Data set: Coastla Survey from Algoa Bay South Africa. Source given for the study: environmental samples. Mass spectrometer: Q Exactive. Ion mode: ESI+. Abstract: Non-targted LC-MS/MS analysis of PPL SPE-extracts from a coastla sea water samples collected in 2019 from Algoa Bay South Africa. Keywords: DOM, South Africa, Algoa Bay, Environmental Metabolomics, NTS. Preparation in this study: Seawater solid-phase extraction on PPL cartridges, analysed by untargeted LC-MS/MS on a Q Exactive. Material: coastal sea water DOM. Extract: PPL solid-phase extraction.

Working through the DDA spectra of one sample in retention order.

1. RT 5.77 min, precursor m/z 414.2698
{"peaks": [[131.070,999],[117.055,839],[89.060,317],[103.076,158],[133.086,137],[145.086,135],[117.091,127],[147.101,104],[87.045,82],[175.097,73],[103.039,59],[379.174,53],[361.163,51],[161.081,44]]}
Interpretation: Ion C18H40NO9+, likely [M+NH4]+ of C18H36O9; structure open.
Peak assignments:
  87.045 C4H7O2+
  89.060 C4H9O2+
  103.039 C4H7O3+
  103.076 C5H11O2+
  117.055 C5H9O3+
  117.091 C6H13O2+
  131.070 C6H11O3+
  133.086 C6H13O3+
  145.086 C7H13O3+
  147.101 C7H15O3+
  161.081 C7H13O4+
  175.097 C8H15O4+
Candidates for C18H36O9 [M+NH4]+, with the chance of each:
  COC(=O)COCCOCCOCCOCCOCCOCCOC(C)C 19%
  CCOCCOCCOCCOCCOCCOCCOCCC(=O)OC 8%
  something else 73%

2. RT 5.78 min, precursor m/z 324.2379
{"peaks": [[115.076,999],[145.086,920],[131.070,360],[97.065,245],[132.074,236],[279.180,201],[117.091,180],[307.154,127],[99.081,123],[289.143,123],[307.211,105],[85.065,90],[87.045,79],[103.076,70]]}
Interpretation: Ion C15H34NO6+, likely [M+NH4]+ of C15H30O6; structure open.
Peak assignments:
  85.065 C5H9O+
  87.045 C4H7O2+
  97.065 C6H9O+
  99.081 C6H11O+
  103.076 C5H11O2+
  115.076 C6H11O2+
  117.091 C6H13O2+
  131.070 C6H11O3+
  145.086 C7H13O3+
  279.180 C13H27O6+
  307.211 C15H31O6+

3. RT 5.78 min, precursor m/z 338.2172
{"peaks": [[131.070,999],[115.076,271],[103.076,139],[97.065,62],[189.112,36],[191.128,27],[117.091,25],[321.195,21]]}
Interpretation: Ion C15H32NO7+, likely [M+NH4]+ of C15H28O7; structure open.
Peak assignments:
  97.065 C6H9O+
  103.076 C5H11O2+
  115.076 C6H11O2+
  131.070 C6H11O3+

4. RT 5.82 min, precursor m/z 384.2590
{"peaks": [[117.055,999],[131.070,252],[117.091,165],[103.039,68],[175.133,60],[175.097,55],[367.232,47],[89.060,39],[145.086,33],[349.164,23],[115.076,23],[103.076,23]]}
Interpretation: Ion C17H38NO8+, likely [M+NH4]+ of C17H34O8; structure open.
Peak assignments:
  103.039 C4H7O3+
  117.055 C5H9O3+
  117.091 C6H13O2+
  131.070 C6H11O3+
  175.097 C8H15O4+
  175.133 C9H19O3+

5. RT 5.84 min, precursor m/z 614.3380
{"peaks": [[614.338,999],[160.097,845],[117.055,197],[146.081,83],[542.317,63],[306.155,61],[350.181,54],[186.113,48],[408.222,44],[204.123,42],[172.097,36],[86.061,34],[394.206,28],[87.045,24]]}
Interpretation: Ion formula probably C27H52NO14+.
Peak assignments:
  86.061 C4H8NO+
  117.055 C5H9O3+
  146.081 C6H12NO3+
  160.097 C7H14NO3+
  172.097 C8H14NO3+
  186.113 C9H16NO3+
  204.123 C9H18NO4+
  306.155 C13H24NO7+
  350.181 C15H28NO8+
  408.222 C18H34NO9+
  542.317 C24H48NO12+
  614.338 C27H52NO14+ precursor

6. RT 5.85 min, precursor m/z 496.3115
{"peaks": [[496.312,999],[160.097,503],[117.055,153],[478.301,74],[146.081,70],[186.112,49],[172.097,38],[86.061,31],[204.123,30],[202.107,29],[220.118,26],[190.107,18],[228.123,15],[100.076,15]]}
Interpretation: The ion is C23H46NO10+.
Peak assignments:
  86.061 C4H8NO+
  117.055 C5H9O3+
  146.081 C6H12NO3+
  160.097 C7H14NO3+
  172.097 C8H14NO3+
  186.112 C9H16NO3+
  202.107 C9H16NO4+
  204.123 C9H18NO4+
  220.118 C9H18NO5+
  478.301 C23H44NO9+
  496.312 C23H46NO10+ precursor

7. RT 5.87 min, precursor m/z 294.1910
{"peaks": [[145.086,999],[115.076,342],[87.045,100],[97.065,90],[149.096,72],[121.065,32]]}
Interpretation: Ion C13H28NO6+, likely [M+NH4]+ of C13H24O6; structure open.
Peak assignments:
  87.045 C4H7O2+
  97.065 C6H9O+
  115.076 C6H11O2+
  145.086 C7H13O3+
  149.096 C10H13O+

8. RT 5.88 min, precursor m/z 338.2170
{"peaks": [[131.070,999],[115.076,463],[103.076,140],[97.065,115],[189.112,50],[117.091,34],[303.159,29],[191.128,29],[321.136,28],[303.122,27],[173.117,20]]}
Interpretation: Ion C15H32NO7+, likely [M+NH4]+ of C15H28O7; structure open.
Peak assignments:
  97.065 C6H9O+
  103.076 C5H11O2+
  115.076 C6H11O2+
  131.070 C6H11O3+
  189.112 C9H17O4+

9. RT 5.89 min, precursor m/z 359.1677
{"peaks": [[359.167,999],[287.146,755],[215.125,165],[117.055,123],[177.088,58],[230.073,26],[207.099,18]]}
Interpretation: Ion C15H28NaO8+, likely [M+Na]+ of C15H28O8; structure open. Class: Carboxylic acids and derivatives.
Peak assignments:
  117.055 C5H9O3+
  177.088 C9H14NaO2+
  215.125 C9H20NaO4+
  287.146 C12H24NaO6+
  359.167 C15H28NaO8+ precursor
Candidates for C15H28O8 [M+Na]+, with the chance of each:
  C=COCCOCCOCCOCCOCCOCCC(=O)O 12%
  something else 88%

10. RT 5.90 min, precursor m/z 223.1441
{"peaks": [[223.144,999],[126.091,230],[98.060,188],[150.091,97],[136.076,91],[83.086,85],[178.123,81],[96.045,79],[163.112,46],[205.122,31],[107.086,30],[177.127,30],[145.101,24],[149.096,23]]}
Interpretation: The ion is C12H19N2O2+.
Peak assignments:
  83.086 C6H11+
  96.045 C5H6NO+
  98.060 C5H8NO+
  107.086 C8H11+
  126.091 C7H12NO+
  136.076 C8H10NO+
  145.101 C11H13+
  149.096 C10H13O+
  150.091 C9H12NO+
  163.112 C11H15O+
  178.123 C11H16NO+
  223.144 C12H19N2O2+ precursor

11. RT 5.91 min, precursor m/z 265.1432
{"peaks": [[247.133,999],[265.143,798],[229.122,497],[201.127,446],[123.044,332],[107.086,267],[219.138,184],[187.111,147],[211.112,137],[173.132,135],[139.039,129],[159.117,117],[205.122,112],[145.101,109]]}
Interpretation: The ion is C15H21O4+. Class: Prenol lipids.
Peak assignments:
  107.086 C8H11+
  123.044 C7H7O2+
  139.039 C7H7O3+
  145.101 C11H13+
  159.117 C12H15+
  173.132 C13H17+
  187.111 C13H15O+
  201.127 C14H17O+
  205.122 C13H17O2+
  211.112 C15H15O+
  219.138 C14H19O2+
  229.122 C15H17O2+
  247.133 C15H19O3+
  265.143 C15H21O4+ precursor

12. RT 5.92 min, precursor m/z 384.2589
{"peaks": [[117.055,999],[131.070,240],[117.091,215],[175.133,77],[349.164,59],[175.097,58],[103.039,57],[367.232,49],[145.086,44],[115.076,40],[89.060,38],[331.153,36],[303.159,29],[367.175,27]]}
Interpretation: Ion C17H38NO8+, likely [M+NH4]+ of C17H34O8; structure open. Class: Carboxylic acids and derivatives.
Peak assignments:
  103.039 C4H7O3+
  115.076 C6H11O2+
  117.055 C5H9O3+
  117.091 C6H13O2+
  131.070 C6H11O3+
  145.086 C7H13O3+
  175.097 C8H15O4+
  175.133 C9H19O3+

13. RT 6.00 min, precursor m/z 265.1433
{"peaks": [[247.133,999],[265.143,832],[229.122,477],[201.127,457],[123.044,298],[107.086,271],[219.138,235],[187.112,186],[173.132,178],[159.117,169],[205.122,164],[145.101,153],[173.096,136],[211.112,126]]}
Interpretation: The ion is C15H21O4+. Class: Prenol lipids.
Peak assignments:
  107.086 C8H11+
  123.044 C7H7O2+
  145.101 C11H13+
  159.117 C12H15+
  173.096 C12H13O+
  173.132 C13H17+
  187.112 C13H15O+
  201.127 C14H17O+
  205.122 C13H17O2+
  211.112 C15H15O+
  219.138 C14H19O2+
  229.122 C15H17O2+
  247.133 C15H19O3+
  265.143 C15H21O4+ precursor

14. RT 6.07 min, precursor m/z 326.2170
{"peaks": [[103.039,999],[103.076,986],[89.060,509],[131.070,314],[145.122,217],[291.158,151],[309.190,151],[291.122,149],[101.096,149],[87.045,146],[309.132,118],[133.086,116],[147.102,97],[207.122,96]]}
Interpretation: Ion C14H32NO7+, likely [M+NH4]+ of C14H28O7; structure open.
Peak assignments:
  87.045 C4H7O2+
  89.060 C4H9O2+
  101.096 C6H13O+
  103.039 C4H7O3+
  103.076 C5H11O2+
  131.070 C6H11O3+
  133.086 C6H13O3+
  145.122 C8H17O2+
  147.102 C7H15O3+
  207.122 C9H19O5+
  309.190 C14H29O7+
Candidates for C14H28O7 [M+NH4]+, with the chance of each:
  2-[2-[2-[2-(2-butoxyethoxy)ethoxy]ethoxy]ethoxy]acetic acid, CCCCOCCOCCOCCOCCOCC(=O)O 46%
  something else 54%

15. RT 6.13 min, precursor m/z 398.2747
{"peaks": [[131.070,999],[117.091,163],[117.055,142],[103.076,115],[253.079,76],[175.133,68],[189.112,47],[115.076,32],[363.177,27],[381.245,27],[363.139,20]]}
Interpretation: Ion C18H40NO8+, likely [M+NH4]+ of C18H36O8; structure open. Class: Organooxygen compounds.
Peak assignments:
  103.076 C5H11O2+
  117.055 C5H9O3+
  117.091 C6H13O2+
  131.070 C6H11O3+
  175.133 C9H19O3+
  189.112 C9H17O4+
Candidates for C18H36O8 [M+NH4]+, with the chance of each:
  CC(O)COC(C)COC(C)COC(C)COC(C)COC(C)C(=O)O (in silico) 14%
  CC(O)COC(C)COC(C)COC(C)C(=O)OC(C)COC(C)CO 5%
  something else 81%

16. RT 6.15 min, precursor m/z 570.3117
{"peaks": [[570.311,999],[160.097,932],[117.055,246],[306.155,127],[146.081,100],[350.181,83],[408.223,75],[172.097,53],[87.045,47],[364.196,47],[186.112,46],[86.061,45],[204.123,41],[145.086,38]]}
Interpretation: Precursor ion composition C25H48NO13+; no structure assigned.
Peak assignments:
  86.061 C4H8NO+
  87.045 C4H7O2+
  117.055 C5H9O3+
  145.086 C7H13O3+
  146.081 C6H12NO3+
  160.097 C7H14NO3+
  172.097 C8H14NO3+
  186.112 C9H16NO3+
  204.123 C9H18NO4+
  306.155 C13H24NO7+
  350.181 C15H28NO8+
  364.196 C16H30NO8+
  408.223 C18H34NO9+
  570.311 C25H48NO13+ precursor

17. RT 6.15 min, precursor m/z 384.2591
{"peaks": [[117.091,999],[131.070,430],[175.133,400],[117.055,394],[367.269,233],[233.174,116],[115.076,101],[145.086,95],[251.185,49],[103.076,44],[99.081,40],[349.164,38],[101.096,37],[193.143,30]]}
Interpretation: Ion C17H38NO8+, likely [M+NH4]+ of C17H34O8; structure open.
Peak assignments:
  103.076 C5H11O2+
  115.076 C6H11O2+
  117.055 C5H9O3+
  117.091 C6H13O2+
  131.070 C6H11O3+
  145.086 C7H13O3+
  175.133 C9H19O3+
  233.174 C12H25O4+
  251.185 C12H27O5+

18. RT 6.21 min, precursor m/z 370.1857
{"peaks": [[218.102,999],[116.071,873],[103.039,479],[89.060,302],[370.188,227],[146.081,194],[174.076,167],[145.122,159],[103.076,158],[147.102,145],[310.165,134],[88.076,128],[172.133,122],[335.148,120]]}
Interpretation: The ion is C18H28NO7+.
Peak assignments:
  88.076 C4H10NO+
  89.060 C4H9O2+
  103.039 C4H7O3+
  103.076 C5H11O2+
  116.071 C5H10NO2+
  145.122 C8H17O2+
  146.081 C6H12NO3+
  147.102 C7H15O3+
  172.133 C9H18NO2+
  174.076 C7H12NO4+
  218.102 C9H16NO5+
  310.165 C16H24NO5+
  370.188 C18H28NO7+ precursor

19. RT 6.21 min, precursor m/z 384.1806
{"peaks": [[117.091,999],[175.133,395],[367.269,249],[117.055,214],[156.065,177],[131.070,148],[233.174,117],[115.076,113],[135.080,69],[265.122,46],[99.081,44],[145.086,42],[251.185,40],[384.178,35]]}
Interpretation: The ion is C22H26NO5+. Another ion of the same compound would help confirm this.
Peak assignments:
  99.081 C6H11O+
  115.076 C6H11O2+
  117.055 C5H9O3+
  117.091 C6H13O2+
  131.070 C6H11O3+
  135.080 C9H11O+
  145.086 C7H13O3+
  156.065 C7H10NO3+
  175.133 C9H19O3+
  265.122 C18H17O2+
  384.178 C22H26NO5+ precursor

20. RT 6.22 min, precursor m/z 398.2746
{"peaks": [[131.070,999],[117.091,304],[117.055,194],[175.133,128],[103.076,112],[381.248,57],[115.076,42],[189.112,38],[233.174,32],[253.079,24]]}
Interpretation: Ion C18H40NO8+, likely [M+NH4]+ of C18H36O8; structure open. Class: Organooxygen compounds.
Peak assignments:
  103.076 C5H11O2+
  115.076 C6H11O2+
  117.055 C5H9O3+
  117.091 C6H13O2+
  131.070 C6H11O3+
  175.133 C9H19O3+
  381.248 C18H37O8+
Candidates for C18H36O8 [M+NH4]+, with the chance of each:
  CC(O)COC(C)COC(C)COC(C)COC(C)COC(C)C(=O)O (in silico) 14%
  CC(O)COC(C)COC(C)COC(C)C(=O)OC(C)COC(C)CO 5%
  something else 81%

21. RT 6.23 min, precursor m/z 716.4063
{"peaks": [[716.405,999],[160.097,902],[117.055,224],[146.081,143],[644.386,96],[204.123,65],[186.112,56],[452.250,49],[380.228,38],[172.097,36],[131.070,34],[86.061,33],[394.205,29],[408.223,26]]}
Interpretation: Level 4: C32H62NO16+.
Peak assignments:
  117.055 C5H9O3+
  146.081 C6H12NO3+
  160.097 C7H14NO3+
  186.112 C9H16NO3+
  204.123 C9H18NO4+
  380.228 C17H34NO8+
  452.250 C20H38NO10+
  644.386 C29H58NO14+
  716.405 C32H62NO16+ precursor

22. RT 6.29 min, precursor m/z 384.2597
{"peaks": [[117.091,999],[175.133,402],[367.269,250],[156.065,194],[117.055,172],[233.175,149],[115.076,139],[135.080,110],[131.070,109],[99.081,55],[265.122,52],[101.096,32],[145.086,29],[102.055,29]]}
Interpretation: Ion C17H38NO8+, likely [M+NH4]+ of C17H34O8; structure open.
Peak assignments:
  99.081 C6H11O+
  115.076 C6H11O2+
  117.055 C5H9O3+
  117.091 C6H13O2+
  131.070 C6H11O3+
  135.080 C9H11O+
  156.065 C7H10NO3+
  175.133 C9H19O3+
  233.175 C12H25O4+

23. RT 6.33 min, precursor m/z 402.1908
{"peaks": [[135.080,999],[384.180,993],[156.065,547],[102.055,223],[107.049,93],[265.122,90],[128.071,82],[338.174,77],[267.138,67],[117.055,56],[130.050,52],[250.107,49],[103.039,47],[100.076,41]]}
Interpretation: Ion C22H28NO6+, likely [M+H]+ of C22H27NO6; structure open.
Peak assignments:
  100.076 C5H10NO+
  102.055 C4H8NO2+
  103.039 C4H7O3+
  107.049 C7H7O+
  117.055 C5H9O3+
  128.071 C6H10NO2+
  130.050 C5H8NO3+
  135.080 C9H11O+
  156.065 C7H10NO3+
  250.107 C13H16NO4+
  265.122 C18H17O2+
  267.138 C18H19O2+
  338.174 C21H24NO3+
  384.180 C22H26NO5+

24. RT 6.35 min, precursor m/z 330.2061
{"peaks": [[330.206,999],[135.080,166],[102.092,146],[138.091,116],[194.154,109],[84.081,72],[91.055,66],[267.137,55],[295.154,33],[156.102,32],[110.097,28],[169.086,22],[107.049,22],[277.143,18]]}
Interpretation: The ion is C20H28NO3+.
Peak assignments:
  84.081 C5H10N+
  91.055 C7H7+
  102.092 C5H12NO+
  107.049 C7H7O+
  110.097 C7H12N+
  135.080 C9H11O+
  138.091 C8H12NO+
  156.102 C8H14NO2+
  169.086 C9H13O3+
  194.154 C12H20NO+
  267.137 C18H19O2+
  330.206 C20H28NO3+ precursor
Candidates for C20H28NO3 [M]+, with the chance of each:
  CCCC[N+]1(C)C2CC(OC(=O)Cc3ccccc3)CC1C1OC12 14%
  something else 86%

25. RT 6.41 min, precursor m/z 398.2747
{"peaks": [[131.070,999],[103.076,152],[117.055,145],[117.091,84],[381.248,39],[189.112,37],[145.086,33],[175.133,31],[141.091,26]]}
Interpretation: Ion C18H40NO8+, likely [M+NH4]+ of C18H36O8; structure open.
Peak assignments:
  103.076 C5H11O2+
  117.055 C5H9O3+
  117.091 C6H13O2+
  131.070 C6H11O3+
Candidates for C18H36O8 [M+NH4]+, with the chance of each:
  CC(O)COC(C)COC(C)COC(C)COC(C)COC(C)C(=O)O (in silico) 14%
  CC(O)COC(C)COC(C)COC(C)C(=O)OC(C)COC(C)CO 5%
  something else 81%

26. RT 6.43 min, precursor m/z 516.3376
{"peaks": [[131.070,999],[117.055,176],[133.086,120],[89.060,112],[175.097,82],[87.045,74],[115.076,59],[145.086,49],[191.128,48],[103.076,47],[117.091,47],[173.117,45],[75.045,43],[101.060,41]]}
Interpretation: Ion C23H50NO11+, likely [M+NH4]+ of C23H46O11; structure open.
Peak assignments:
  75.045 C3H7O2+
  87.045 C4H7O2+
  89.060 C4H9O2+
  101.060 C5H9O2+
  103.076 C5H11O2+
  115.076 C6H11O2+
  117.055 C5H9O3+
  117.091 C6H13O2+
  131.070 C6H11O3+
  133.086 C6H13O3+
  145.086 C7H13O3+
  173.117 C9H17O3+
  175.097 C8H15O4+
  191.128 C9H19O4+

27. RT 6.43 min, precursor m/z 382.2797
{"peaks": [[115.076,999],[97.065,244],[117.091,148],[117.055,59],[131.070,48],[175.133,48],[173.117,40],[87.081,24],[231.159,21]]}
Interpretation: Ion C18H40NO7+, likely [M+NH4]+ of C18H36O7; structure open. Class: Organooxygen compounds.
Peak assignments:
  97.065 C6H9O+
  115.076 C6H11O2+
  117.055 C5H9O3+
  117.091 C6H13O2+
  131.070 C6H11O3+
  175.133 C9H19O3+
Candidates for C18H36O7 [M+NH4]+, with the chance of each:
  CC(O)COC(C)COC(C)COC(C)COC(C)COCC1CO1 (in silico) 7%
  CC(O)COC(C)COCC(C)OCC(C)OCC1COC(C)(C)O1 4%
  CC(=O)COCC(C)OCC(C)OCC(C)OCC(C)OCC(C)O (in silico) 3%
  something else 86%

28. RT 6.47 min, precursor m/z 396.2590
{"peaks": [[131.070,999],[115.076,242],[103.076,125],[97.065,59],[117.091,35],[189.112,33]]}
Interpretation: Ion formula probably C18H38NO8+.
Peak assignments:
  97.065 C6H9O+
  103.076 C5H11O2+
  115.076 C6H11O2+
  131.070 C6H11O3+

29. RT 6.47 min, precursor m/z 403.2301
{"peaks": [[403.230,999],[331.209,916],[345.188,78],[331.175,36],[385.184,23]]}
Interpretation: Ion C18H36NaO8+, likely [M+Na]+ of C18H36O8; structure open.
Peak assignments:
  331.209 C15H32NaO6+
  345.188 C15H30NaO7+
  403.230 C18H36NaO8+ precursor
Candidates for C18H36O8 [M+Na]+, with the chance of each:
  CCC(C)COCCOCCOCCOCCOCCOCCC(=O)O 20%
  CC(O)COC(C)COC(C)COC(C)COC(C)COCCC(=O)O 18%
  CCCCCOCCOCCOCCOCCOCCOCCC(=O)O 5%
  something else 57%

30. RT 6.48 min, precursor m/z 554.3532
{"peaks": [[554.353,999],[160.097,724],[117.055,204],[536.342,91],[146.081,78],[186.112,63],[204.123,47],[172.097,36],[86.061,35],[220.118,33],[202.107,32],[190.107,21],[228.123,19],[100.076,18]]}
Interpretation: Ion C26H52NO11+, likely [M+H]+ of C26H51NO11; structure open.
Peak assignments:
  86.061 C4H8NO+
  117.055 C5H9O3+
  146.081 C6H12NO3+
  160.097 C7H14NO3+
  172.097 C8H14NO3+
  186.112 C9H16NO3+
  202.107 C9H16NO4+
  204.123 C9H18NO4+
  220.118 C9H18NO5+
  536.342 C26H50NO10+
  554.353 C26H52NO11+ precursor

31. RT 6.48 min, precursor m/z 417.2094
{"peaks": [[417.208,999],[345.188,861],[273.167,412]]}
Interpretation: Ion C18H34NaO9+, likely [M+Na]+ of C18H34O9; structure open. Class: Carboxylic acids and derivatives.
Peak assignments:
  273.167 C12H26NaO5+
  345.188 C15H30NaO7+
  417.208 C18H34NaO9+ precursor
Candidates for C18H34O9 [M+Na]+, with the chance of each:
  O=C(O)CCOCCCOCCCOCCCOCCCOCCC(=O)O (in silico) 15%
  C=CCOCCOCCOCCOCCOCCOCCOCCC(=O)O 8%
  something else 77%

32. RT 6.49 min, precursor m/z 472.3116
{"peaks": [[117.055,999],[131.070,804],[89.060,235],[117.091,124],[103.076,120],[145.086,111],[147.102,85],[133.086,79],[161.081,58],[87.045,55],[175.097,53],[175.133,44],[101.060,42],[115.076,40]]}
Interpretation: Ion C21H46NO10+, likely [M+NH4]+ of C21H42O10; structure open. Class: Carboxylic acids and derivatives.
Peak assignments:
  87.045 C4H7O2+
  89.060 C4H9O2+
  101.060 C5H9O2+
  103.076 C5H11O2+
  117.055 C5H9O3+
  117.091 C6H13O2+
  131.070 C6H11O3+
  133.086 C6H13O3+
  145.086 C7H13O3+
  147.102 C7H15O3+
  161.081 C7H13O4+
  175.097 C8H15O4+
  175.133 C9H19O3+
Candidates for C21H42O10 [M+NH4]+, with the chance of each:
  COC(=O)CCOCCOCCOCCOCCOCCOCCOCCOC(C)C 25%
  CCOCCOCCOCCOCCOCCOCCOCCOCCC(=O)OCC 12%
  CCCOCCOCCOCCOCCOCCOCCOCCOCCC(=O)OC 3%
  something else 60%

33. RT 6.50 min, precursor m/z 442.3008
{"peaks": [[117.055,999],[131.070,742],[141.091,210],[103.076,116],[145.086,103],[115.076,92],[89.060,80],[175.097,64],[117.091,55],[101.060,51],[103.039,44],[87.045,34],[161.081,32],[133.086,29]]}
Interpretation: Ion C20H44NO9+, likely [M+NH4]+ of C20H40O9; structure open.
Peak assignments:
  89.060 C4H9O2+
  101.060 C5H9O2+
  103.039 C4H7O3+
  103.076 C5H11O2+
  115.076 C6H11O2+
  117.055 C5H9O3+
  117.091 C6H13O2+
  131.070 C6H11O3+
  141.091 C8H13O2+
  145.086 C7H13O3+
  175.097 C8H15O4+
